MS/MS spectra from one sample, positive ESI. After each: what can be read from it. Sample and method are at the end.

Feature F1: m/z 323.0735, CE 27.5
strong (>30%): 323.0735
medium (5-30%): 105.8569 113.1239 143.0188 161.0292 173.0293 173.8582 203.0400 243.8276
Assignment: No confident match or formula.

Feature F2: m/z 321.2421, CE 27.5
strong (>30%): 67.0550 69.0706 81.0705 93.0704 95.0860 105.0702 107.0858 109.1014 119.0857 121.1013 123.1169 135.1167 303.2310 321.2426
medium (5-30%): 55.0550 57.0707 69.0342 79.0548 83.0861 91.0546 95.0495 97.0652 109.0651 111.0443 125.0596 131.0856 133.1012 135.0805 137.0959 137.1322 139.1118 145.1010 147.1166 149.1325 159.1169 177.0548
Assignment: Peaks explained: 109.1014 C8H13+, 107.0858 C8H11+, 95.0860 C7H11+, 81.0705 C6H9+. The ion is C20H33O3+.

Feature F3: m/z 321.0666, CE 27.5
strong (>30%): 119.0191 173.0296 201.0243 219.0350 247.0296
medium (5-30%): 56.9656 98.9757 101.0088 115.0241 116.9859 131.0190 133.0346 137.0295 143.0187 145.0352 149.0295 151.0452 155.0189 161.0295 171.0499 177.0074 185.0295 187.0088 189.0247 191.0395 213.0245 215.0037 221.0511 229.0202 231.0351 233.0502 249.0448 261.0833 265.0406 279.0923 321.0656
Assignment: Unassigned.

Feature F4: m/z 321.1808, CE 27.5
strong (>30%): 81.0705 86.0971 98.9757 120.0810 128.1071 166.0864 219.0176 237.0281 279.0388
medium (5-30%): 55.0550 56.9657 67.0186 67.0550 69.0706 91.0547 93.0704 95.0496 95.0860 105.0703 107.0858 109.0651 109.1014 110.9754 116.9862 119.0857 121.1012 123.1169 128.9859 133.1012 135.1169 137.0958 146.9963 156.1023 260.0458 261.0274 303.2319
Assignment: C17H25N2O4+; most likely C17H24N2O4 as [M+H]+. No structure assigned.
Chance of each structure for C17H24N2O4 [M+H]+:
- CCC(C)C(NC(C)=O)C(=O)NC(Cc1ccccc1)C(=O)O (in silico) (0.11)
- CC(=O)NC(CC(C)C)C(=O)NC(Cc1ccccc1)C(=O)O (0.06)
- other (0.83)

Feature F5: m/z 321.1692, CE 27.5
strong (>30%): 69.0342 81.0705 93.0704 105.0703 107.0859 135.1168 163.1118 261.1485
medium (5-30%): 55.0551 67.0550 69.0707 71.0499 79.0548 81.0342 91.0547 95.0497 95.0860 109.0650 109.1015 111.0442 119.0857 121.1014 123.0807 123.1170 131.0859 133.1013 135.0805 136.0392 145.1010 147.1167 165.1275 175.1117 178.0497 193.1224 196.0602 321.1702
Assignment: Fragment formulas: 261.1485 C16H21O3+, 107.0859 C8H11+, 93.0704 C7H9+. The ion is C18H25O5+.

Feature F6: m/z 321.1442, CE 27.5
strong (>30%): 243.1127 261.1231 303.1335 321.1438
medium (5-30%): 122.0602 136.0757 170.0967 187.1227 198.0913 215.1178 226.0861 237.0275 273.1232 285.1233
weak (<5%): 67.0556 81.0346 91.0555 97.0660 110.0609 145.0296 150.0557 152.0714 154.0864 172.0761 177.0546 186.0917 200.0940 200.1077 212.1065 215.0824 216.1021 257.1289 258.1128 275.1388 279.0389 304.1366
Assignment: C16H21N2O5+; most likely C16H20N2O5 as [M+H]+. No structure assigned.

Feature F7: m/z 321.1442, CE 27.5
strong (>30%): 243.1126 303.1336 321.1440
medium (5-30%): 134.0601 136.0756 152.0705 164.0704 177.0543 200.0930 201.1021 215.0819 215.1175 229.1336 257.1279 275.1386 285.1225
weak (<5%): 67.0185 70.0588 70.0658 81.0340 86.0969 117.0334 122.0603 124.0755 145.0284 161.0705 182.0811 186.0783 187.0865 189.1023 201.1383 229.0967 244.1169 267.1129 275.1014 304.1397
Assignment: C16H21N2O5+; most likely C16H20N2O5 as [M+H]+. No structure assigned.
Chance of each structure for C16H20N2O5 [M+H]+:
- Cc1ncc(CO)c(Cc2nc(C)c(O)c(CO)c2CO)c1O (0.30)
- Cc1ncc(Cc2nc(C)c(O)c(CO)c2CO)c(CO)c1O (0.16)
- CC1=C(O)C(=CO)C(CO)=CN1Cc1cnc(C)c(O)c1CO (0.07)
- other (0.47)

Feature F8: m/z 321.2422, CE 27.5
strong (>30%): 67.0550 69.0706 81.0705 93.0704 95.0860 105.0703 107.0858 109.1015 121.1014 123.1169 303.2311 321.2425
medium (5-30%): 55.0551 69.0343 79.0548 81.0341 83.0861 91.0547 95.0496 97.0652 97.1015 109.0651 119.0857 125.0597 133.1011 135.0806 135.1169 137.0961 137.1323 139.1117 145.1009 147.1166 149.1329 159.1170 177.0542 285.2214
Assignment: Peaks explained: 95.0860 C7H11+, 81.0705 C6H9+. The ion is C20H33O3+.

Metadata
Study organism: Opuntia dillenii
Acquired on: Q Exactive
Title: Reference metabolome of Opuntia dillenii, several tissues, redundant spectra removed
